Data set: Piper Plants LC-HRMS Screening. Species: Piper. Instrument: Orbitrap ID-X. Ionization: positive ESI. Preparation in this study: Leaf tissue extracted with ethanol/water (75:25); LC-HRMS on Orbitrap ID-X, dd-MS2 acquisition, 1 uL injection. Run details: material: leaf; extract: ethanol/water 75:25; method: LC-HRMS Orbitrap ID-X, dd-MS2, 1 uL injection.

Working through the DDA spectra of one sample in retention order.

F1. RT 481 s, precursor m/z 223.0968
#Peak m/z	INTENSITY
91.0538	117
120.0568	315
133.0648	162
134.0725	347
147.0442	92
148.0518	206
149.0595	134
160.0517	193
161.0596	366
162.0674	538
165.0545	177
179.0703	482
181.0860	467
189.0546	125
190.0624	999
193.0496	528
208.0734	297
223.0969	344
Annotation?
Composition C12H15O4+; not identified further. Class: Indanes. Confidence 1.00.
Peaks: 223.0969 = precursor; 208.0734 = C11H12O4+•; 193.0496 = C10H9O4+ loss of C2H6; 190.0624 = C11H10O3+•; 189.0546 = C11H9O3+ loss of CH6O; 181.0860 = C10H13O3+ loss of C2H2O; 179.0703 = C10H11O3+ loss of C2H4O; 165.0545 = C9H9O3+ loss of C3H6O; 162.0674 = C10H10O2+•; 161.0596 = C10H9O2+ loss of C2H6O2; 160.0517 = C10H8O2+•; 149.0595 = C9H9O2+ loss of C3H6O2; 148.0518 = C9H8O2+•; 147.0442 = C9H7O2+ loss of C3H8O2; 134.0725 = C9H10O+•; 133.0648 = C9H9O+ loss of C3H6O3; 120.0568 = C8H8O+•; 91.0538 = C7H7+

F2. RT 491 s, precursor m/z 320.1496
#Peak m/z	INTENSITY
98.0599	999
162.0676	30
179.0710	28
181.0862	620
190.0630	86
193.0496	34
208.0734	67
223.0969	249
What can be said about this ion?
C17H22NO5+; most likely C17H21NO5 as [M+H]+. No structure assigned. Confidence 0.99.
Possible structures for C17H21NO5 [M+H]+ (probability): Dihydropiplartine, COc1cc(CCC(=O)N2CCC=CC2=O)cc(OC)c1OC (0.22); COc1cc(CCC(=O)N2C=CC(=O)CC2)cc(OC)c1OC (0.08); not listed (0.70)
Peaks: 223.0969 = C12H15O4+ loss of C5H7NO; 181.0862 = C10H13O3+; 98.0599 = C5H8NO+

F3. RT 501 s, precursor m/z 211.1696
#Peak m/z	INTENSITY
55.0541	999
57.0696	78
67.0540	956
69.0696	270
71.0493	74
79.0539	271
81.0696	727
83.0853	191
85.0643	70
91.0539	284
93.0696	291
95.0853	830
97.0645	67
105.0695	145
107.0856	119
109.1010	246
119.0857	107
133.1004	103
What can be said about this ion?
Composition C13H23O2+; not identified further. Confidence 1.00.
Peaks: 133.1004 = C10H13+ loss of C3H10O2; 109.1010 = C8H13+; 107.0856 = C8H11+; 105.0695 = C8H9+; 97.0645 = C6H9O+; 95.0853 = C7H11+; 93.0696 = C7H9+; 91.0539 = C7H7+; 85.0643 = C5H9O+; 83.0853 = C6H11+; 81.0696 = C6H9+; 79.0539 = C6H7+; 71.0493 = C4H7O+; 69.0696 = C5H9+; 67.0540 = C5H7+; 57.0696 = C4H9+; 55.0541 = C4H7+

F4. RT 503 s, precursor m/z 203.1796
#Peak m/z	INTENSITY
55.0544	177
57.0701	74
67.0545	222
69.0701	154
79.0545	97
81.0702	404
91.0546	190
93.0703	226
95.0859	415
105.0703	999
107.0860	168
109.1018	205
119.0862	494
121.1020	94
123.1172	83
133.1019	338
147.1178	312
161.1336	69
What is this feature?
Composition C15H23+; not identified further. Confidence 1.00.
Peaks: 133.1019 = C10H13+ loss of C5H10; 123.1172 = C9H15+ loss of C6H8; 119.0862 = C9H11+ loss of C6H12; 109.1018 = C8H13+ loss of C7H10; 107.0860 = C8H11+ loss of C7H12; 105.0703 = C8H9+ loss of C7H14; 95.0859 = C7H11+; 93.0703 = C7H9+; 91.0546 = C7H7+; 81.0702 = C6H9+; 79.0545 = C6H7+; 69.0701 = C5H9+; 67.0545 = C5H7+; 57.0701 = C4H9+; 55.0544 = C4H7+

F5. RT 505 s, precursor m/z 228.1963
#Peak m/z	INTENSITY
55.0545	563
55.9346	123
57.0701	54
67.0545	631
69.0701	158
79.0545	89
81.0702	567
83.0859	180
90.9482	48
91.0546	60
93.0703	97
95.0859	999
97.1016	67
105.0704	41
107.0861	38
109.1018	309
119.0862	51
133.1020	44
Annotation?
Composition C13H26NO2+; not identified further. Confidence 1.00.
Peaks: 119.0862 = C9H11+; 109.1018 = C8H13+; 105.0704 = C8H9+; 97.1016 = C7H13+; 95.0859 = C7H11+; 93.0703 = C7H9+; 91.0546 = C7H7+; 83.0859 = C6H11+; 81.0702 = C6H9+; 79.0545 = C6H7+; 69.0701 = C5H9+; 67.0545 = C5H7+; 57.0701 = C4H9+; 55.0545 = C4H7+

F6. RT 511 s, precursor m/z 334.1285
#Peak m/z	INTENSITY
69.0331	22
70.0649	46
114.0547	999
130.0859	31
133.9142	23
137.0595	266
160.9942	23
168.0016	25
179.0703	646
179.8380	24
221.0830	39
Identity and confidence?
Composition C17H20NO6+; not identified further. Confidence 0.98.
Peaks: 179.0703 = C10H11O3+; 137.0595 = C8H9O2+; 114.0547 = C5H8NO2+; 70.0649 = C4H8N+

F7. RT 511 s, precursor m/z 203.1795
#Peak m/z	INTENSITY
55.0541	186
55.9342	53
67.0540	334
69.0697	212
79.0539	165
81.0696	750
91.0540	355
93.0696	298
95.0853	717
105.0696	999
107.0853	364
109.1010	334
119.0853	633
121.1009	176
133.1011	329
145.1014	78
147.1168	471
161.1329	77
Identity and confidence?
Composition C15H23+; not identified further. Confidence 1.00.
Peaks: 161.1329 = C12H17+ loss of C3H6; 147.1168 = C11H15+ loss of C4H8; 145.1014 = C11H13+ loss of C4H10; 133.1011 = C10H13+ loss of C5H10; 121.1009 = C9H13+ loss of C6H10; 119.0853 = C9H11+ loss of C6H12; 109.1010 = C8H13+ loss of C7H10; 107.0853 = C8H11+ loss of C7H12; 105.0696 = C8H9+ loss of C7H14; 95.0853 = C7H11+; 93.0696 = C7H9+; 91.0540 = C7H7+; 81.0696 = C6H9+; 79.0539 = C6H7+; 69.0697 = C5H9+; 67.0540 = C5H7+; 55.0541 = C4H7+

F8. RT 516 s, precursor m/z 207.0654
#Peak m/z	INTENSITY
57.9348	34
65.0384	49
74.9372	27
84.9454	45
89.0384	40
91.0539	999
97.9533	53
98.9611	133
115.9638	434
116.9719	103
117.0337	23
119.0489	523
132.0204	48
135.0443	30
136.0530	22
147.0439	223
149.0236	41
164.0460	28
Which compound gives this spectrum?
Composition C11H11O4+; not identified further. Confidence 1.00.
Peaks: 149.0236 = C8H5O3+ loss of C3H6O; 147.0439 = C9H7O2+ loss of C2H4O2; 119.0489 = C8H7O+ loss of C3H4O3; 91.0539 = C7H7+; 89.0384 = C7H5+; 65.0384 = C5H5+

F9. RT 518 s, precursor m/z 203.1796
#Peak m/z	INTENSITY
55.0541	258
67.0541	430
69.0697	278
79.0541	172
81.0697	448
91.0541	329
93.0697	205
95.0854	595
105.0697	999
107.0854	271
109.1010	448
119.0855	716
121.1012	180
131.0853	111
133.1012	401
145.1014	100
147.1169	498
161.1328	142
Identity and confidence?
Composition C15H23+; not identified further. Confidence 1.00.
Peaks: 161.1328 = C12H17+ loss of C3H6; 147.1169 = C11H15+ loss of C4H8; 145.1014 = C11H13+ loss of C4H10; 133.1012 = C10H13+ loss of C5H10; 131.0853 = C10H11+ loss of C5H12; 121.1012 = C9H13+ loss of C6H10; 119.0855 = C9H11+ loss of C6H12; 109.1010 = C8H13+ loss of C7H10; 107.0854 = C8H11+ loss of C7H12; 105.0697 = C8H9+ loss of C7H14; 95.0854 = C7H11+; 93.0697 = C7H9+; 91.0541 = C7H7+; 81.0697 = C6H9+; 79.0541 = C6H7+; 69.0697 = C5H9+; 67.0541 = C5H7+; 55.0541 = C4H7+

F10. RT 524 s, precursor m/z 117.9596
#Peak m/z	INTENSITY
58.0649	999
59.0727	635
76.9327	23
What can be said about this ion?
No confident match or formula.

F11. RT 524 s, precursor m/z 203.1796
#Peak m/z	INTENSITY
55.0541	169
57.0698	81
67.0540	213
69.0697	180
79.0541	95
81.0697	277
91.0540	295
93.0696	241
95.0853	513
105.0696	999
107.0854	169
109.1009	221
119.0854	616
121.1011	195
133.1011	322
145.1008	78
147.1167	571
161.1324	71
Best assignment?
Composition C15H23+; not identified further. Confidence 1.00.
Peaks: 161.1324 = C12H17+ loss of C3H6; 147.1167 = C11H15+ loss of C4H8; 145.1008 = C11H13+ loss of C4H10; 133.1011 = C10H13+ loss of C5H10; 121.1011 = C9H13+ loss of C6H10; 119.0854 = C9H11+ loss of C6H12; 109.1009 = C8H13+ loss of C7H10; 107.0854 = C8H11+ loss of C7H12; 105.0696 = C8H9+ loss of C7H14; 95.0853 = C7H11+; 93.0696 = C7H9+; 91.0540 = C7H7+; 81.0697 = C6H9+; 79.0541 = C6H7+; 69.0697 = C5H9+; 67.0540 = C5H7+; 57.0698 = C4H9+; 55.0541 = C4H7+

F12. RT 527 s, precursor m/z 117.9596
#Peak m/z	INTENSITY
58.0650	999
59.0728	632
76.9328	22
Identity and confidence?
No confident match or formula.

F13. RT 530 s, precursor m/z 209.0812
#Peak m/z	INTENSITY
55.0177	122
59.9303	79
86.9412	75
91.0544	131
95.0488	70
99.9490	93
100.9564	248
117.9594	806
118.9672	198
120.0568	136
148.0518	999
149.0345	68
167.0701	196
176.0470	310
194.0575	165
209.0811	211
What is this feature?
C11H13O4+; most likely C11H12O4 as [M+H]+. No structure assigned. Confidence 0.94.
Peaks: 209.0811 = precursor; 194.0575 = C10H10O4+•; 176.0470 = C10H8O3+•; 167.0701 = C9H11O3+ loss of C2H2O; 148.0518 = C9H8O2+•; 120.0568 = C8H8O+•; 95.0488 = C6H7O+; 91.0544 = C7H7+; 55.0177 = C3H3O+

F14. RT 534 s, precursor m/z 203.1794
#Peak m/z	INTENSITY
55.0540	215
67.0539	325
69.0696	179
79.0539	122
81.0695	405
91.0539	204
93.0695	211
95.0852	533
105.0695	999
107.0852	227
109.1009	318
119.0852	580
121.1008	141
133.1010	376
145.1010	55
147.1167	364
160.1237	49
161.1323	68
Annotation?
Composition C15H23+; not identified further. Confidence 1.00.
Peaks: 161.1323 = C12H17+ loss of C3H6; 147.1167 = C11H15+ loss of C4H8; 145.1010 = C11H13+ loss of C4H10; 133.1010 = C10H13+ loss of C5H10; 121.1008 = C9H13+ loss of C6H10; 119.0852 = C9H11+ loss of C6H12; 109.1009 = C8H13+ loss of C7H10; 107.0852 = C8H11+ loss of C7H12; 105.0695 = C8H9+ loss of C7H14; 95.0852 = C7H11+; 93.0695 = C7H9+; 91.0539 = C7H7+; 81.0695 = C6H9+; 79.0539 = C6H7+; 69.0696 = C5H9+; 67.0539 = C5H7+; 55.0540 = C4H7+

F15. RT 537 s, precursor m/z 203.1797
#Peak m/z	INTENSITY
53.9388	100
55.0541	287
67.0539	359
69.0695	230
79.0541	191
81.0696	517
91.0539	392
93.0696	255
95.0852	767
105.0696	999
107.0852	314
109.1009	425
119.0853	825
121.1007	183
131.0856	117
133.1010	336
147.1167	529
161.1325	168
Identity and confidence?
Composition C15H23+; not identified further. Confidence 1.00.
Peaks: 161.1325 = C12H17+ loss of C3H6; 147.1167 = C11H15+ loss of C4H8; 133.1010 = C10H13+ loss of C5H10; 131.0856 = C10H11+ loss of C5H12; 121.1007 = C9H13+ loss of C6H10; 119.0853 = C9H11+ loss of C6H12; 109.1009 = C8H13+ loss of C7H10; 107.0852 = C8H11+ loss of C7H12; 105.0696 = C8H9+ loss of C7H14; 95.0852 = C7H11+; 93.0696 = C7H9+; 91.0539 = C7H7+; 81.0696 = C6H9+; 79.0541 = C6H7+; 69.0695 = C5H9+; 67.0539 = C5H7+; 55.0541 = C4H7+

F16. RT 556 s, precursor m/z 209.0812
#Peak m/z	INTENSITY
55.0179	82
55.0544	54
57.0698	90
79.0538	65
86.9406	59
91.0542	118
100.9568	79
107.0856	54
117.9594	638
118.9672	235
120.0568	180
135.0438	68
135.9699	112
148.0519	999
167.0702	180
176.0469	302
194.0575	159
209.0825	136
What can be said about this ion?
C11H13O4+; most likely C11H12O4 as [M+H]+. No structure assigned. Confidence 0.93.
Peaks: 209.0825 = precursor; 194.0575 = C10H10O4+•; 176.0469 = C10H8O3+•; 167.0702 = C9H11O3+ loss of C2H2O; 148.0519 = C9H8O2+•; 135.0438 = C8H7O2+ loss of C3H6O2; 120.0568 = C8H8O+•; 107.0856 = C8H11+; 91.0542 = C7H7+; 79.0538 = C6H7+; 57.0698 = C4H9+; 55.0544 = C4H7+; 55.0179 = C3H3O+

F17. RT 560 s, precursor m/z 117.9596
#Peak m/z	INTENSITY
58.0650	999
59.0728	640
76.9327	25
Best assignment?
Not annotated.

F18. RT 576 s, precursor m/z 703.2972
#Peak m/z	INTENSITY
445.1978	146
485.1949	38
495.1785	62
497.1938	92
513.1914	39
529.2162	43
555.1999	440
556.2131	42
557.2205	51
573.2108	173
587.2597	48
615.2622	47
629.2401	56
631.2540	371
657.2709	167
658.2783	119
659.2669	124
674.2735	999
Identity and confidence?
Unknown.

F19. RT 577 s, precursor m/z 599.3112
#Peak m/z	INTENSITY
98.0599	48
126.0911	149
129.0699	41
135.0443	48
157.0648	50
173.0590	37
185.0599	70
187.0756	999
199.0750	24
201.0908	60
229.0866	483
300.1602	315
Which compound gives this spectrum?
Not annotated.

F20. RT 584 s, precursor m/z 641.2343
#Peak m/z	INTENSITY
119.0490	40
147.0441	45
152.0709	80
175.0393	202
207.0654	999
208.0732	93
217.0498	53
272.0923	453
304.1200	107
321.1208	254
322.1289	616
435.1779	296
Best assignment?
Unknown.

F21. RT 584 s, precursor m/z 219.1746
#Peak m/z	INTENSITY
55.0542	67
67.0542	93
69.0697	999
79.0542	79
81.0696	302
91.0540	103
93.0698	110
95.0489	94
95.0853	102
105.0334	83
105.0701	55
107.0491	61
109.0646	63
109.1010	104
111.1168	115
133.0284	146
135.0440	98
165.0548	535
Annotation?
C15H23O+; most likely C15H22O as [M+H]+. No structure assigned. Confidence 0.93.
Peaks: 111.1168 = C8H15+; 109.1010 = C8H13+; 109.0646 = C7H9O+; 107.0491 = C7H7O+; 105.0701 = C8H9+; 105.0334 = C7H5O+; 95.0853 = C7H11+; 95.0489 = C6H7O+; 93.0698 = C7H9+; 91.0540 = C7H7+; 81.0696 = C6H9+; 79.0542 = C6H7+; 69.0697 = C5H9+; 67.0542 = C5H7+; 55.0542 = C4H7+

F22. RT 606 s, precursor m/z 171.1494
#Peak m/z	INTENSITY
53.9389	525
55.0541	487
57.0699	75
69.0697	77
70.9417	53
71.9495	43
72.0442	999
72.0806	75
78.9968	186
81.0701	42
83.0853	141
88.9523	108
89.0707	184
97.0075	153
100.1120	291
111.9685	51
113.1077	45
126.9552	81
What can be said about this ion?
C9H19N2O+; most likely C9H18N2O as [M+H]+. No structure assigned. Confidence 0.96.
Possible structures for C9H18N2O [M+H]+ (probability): 3-Cyclohexyl-1,1-dimethylurea, CN(C)C(=O)NC1CCCCC1 (0.31); not listed (0.69)
Peaks: 113.1077 = C6H13N2+ loss of C3H6O; 100.1120 = C6H14N+ loss of C3H5NO; 89.0707 = C3H9N2O+ loss of C6H10; 83.0853 = C6H11+ loss of C3H8N2O; 81.0701 = C6H9+ loss of C3H10N2O; 72.0806 = C4H10N+ loss of C5H9NO; 72.0442 = C3H6NO+ loss of C6H13N; 69.0697 = C5H9+; 57.0699 = C4H9+; 55.0541 = C4H7+

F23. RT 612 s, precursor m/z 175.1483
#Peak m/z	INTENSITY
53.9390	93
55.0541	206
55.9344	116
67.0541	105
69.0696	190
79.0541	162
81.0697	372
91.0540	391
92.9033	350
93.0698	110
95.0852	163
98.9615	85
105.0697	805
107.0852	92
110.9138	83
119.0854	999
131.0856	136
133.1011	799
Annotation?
Composition C13H19+; not identified further. Confidence 1.00.
Peaks: 133.1011 = C10H13+ loss of C3H6; 131.0856 = C10H11+ loss of C3H8; 119.0854 = C9H11+ loss of C4H8; 107.0852 = C8H11+ loss of C5H8; 105.0697 = C8H9+ loss of C5H10; 95.0852 = C7H11+ loss of C6H8; 93.0698 = C7H9+ loss of C6H10; 91.0540 = C7H7+ loss of C6H12; 81.0697 = C6H9+ loss of C7H10; 79.0541 = C6H7+ loss of C7H12; 69.0696 = C5H9+; 67.0541 = C5H7+; 55.0541 = C4H7+

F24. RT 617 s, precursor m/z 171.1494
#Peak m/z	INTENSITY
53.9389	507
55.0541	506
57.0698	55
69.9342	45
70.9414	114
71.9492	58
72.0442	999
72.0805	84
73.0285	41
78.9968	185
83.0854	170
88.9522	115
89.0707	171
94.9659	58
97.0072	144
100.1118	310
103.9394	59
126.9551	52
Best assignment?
C9H19N2O+; most likely C9H18N2O as [M+H]+. No structure assigned. Confidence 0.96.
Possible structures for C9H18N2O [M+H]+ (probability): 3-Cyclohexyl-1,1-dimethylurea, CN(C)C(=O)NC1CCCCC1 (0.31); not listed (0.69)
Peaks: 100.1118 = C6H14N+ loss of C3H5NO; 89.0707 = C3H9N2O+ loss of C6H10; 83.0854 = C6H11+ loss of C3H8N2O; 72.0805 = C4H10N+ loss of C5H9NO; 72.0442 = C3H6NO+ loss of C6H13N; 57.0698 = C4H9+; 55.0541 = C4H7+

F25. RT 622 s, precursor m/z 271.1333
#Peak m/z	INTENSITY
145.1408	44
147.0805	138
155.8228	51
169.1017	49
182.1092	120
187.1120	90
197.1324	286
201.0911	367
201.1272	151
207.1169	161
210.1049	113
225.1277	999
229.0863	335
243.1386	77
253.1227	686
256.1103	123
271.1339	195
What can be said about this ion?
Composition C17H19O3+; not identified further. Confidence 0.99.
Peaks: 271.1339 = precursor; 253.1227 = C17H17O2+ loss of H2O; 229.0863 = C14H13O3+ loss of C3H6; 225.1277 = C16H17O+ loss of CH2O2; 207.1169 = C16H15+ loss of CH2O2 + H2O; 201.1272 = C14H17O+ loss of C3H2O2; 201.0911 = C13H13O2+ loss of C4H6O; 197.1324 = C15H17+ loss of C2H2O3; 187.1120 = C13H15O+ loss of C4H4O2; 182.1092 = C14H14+•; 169.1017 = C13H13+; 147.0805 = C10H11O+

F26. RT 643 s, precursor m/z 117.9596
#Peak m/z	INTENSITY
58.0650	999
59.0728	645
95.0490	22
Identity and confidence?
No annotation.

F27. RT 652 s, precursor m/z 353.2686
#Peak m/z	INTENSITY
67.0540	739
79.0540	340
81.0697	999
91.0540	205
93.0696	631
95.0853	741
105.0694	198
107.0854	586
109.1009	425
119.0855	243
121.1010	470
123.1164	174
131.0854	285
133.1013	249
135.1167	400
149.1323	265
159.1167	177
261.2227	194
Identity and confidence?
Lipid MG 18:3 (C21H36O4, [M+H]+); chains and positions are not fixed. Confidence 0.93.
Peaks: 159.1167 = C12H15+; 149.1323 = C11H17+; 135.1167 = C10H15+; 133.1013 = C10H13+; 131.0854 = C10H11+; 123.1164 = C9H15+; 121.1010 = C9H13+; 119.0855 = C9H11+; 109.1009 = C8H13+; 107.0854 = C8H11+; 105.0694 = C8H9+; 95.0853 = C7H11+; 93.0696 = C7H9+; 91.0540 = C7H7+; 81.0697 = C6H9+; 79.0540 = C6H7+; 67.0540 = C5H7+

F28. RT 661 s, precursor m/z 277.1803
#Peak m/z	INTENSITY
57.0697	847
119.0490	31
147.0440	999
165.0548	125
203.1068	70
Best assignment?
Composition C17H25O3+; not identified further. Confidence 0.95.
Peaks: 203.1068 = C13H15O2+ loss of C4H10O; 165.0548 = C9H9O3+; 147.0440 = C9H7O2+; 57.0697 = C4H9+

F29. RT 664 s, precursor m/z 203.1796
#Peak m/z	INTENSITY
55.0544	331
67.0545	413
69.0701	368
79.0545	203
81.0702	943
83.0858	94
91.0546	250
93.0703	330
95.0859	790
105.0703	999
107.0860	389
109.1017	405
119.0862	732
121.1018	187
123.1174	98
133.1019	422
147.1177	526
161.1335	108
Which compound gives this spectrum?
Composition C15H23+; not identified further. Confidence 1.00.
Peaks: 123.1174 = C9H15+ loss of C6H8; 121.1018 = C9H13+ loss of C6H10; 119.0862 = C9H11+ loss of C6H12; 109.1017 = C8H13+ loss of C7H10; 107.0860 = C8H11+ loss of C7H12; 105.0703 = C8H9+ loss of C7H14; 95.0859 = C7H11+; 93.0703 = C7H9+; 91.0546 = C7H7+; 83.0858 = C6H11+; 81.0702 = C6H9+; 79.0545 = C6H7+; 69.0701 = C5H9+; 67.0545 = C5H7+; 55.0544 = C4H7+
